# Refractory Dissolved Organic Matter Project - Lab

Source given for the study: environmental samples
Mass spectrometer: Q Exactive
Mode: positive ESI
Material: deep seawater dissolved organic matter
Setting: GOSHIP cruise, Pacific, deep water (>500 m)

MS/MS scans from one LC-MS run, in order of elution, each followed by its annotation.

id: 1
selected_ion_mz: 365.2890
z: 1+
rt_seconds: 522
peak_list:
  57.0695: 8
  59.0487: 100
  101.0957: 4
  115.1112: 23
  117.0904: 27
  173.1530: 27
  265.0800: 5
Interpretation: C19H41O6+; most likely C19H40O6 as [M+H]+. No structure assigned. Class: Organooxygen compounds. Confidence 0.95.
Possible structures for C19H40O6 [M+H]+ (probability): 5,8,11,14-tetramethyl-4,7,10,13,16-pentaoxaicosan-2-ol, CCCCOCC(C)OCC(C)OCC(C)OCC(C)OCC(C)O 0.07; CCCCOC(C)COC(C)COC(C)COC(C)COC(C)CO 0.06; not listed 0.87

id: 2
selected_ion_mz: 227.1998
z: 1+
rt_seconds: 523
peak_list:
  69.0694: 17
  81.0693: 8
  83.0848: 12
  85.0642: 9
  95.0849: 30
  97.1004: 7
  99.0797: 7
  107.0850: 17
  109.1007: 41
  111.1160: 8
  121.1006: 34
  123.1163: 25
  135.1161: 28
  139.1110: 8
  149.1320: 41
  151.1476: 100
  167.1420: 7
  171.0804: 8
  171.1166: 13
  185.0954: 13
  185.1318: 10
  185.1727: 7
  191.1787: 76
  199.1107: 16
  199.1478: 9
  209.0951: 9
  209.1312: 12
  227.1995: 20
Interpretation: The ion is C14H27O2+. Confidence 1.00.

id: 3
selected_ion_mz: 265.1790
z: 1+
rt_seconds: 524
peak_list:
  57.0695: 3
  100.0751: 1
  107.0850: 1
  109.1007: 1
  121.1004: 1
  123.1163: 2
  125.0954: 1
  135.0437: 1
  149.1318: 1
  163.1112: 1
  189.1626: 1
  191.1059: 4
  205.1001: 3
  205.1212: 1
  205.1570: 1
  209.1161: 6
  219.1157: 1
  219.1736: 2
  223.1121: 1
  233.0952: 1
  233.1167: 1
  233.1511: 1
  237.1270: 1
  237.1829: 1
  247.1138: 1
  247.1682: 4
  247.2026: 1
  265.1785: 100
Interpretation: The ion is C16H25O3+. Confidence 0.96.

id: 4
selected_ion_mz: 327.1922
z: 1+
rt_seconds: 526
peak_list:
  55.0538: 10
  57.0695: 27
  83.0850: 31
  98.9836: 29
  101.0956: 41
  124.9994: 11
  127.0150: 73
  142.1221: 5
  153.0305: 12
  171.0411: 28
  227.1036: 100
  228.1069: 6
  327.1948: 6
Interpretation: Level 3: related to the [M+H]+ ion of Bis(2-butoxyethyl) hydrogen phosphate, CCCCOCCOP(=O)(O)OCCOCCCC, with +C2H4 (+28.0313 Da). That gives C14H31O6P ([M+H]+). The scaffold is a hypothesis.

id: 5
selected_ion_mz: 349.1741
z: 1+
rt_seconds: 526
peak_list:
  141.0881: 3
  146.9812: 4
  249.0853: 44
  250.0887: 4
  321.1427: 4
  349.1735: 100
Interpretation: C14H31NaO6P+; most likely C14H31O6P as [M+Na]+. No structure assigned. Class: Organic phosphoric acids and derivatives. This ion alone may not settle the call. Confidence 0.90.
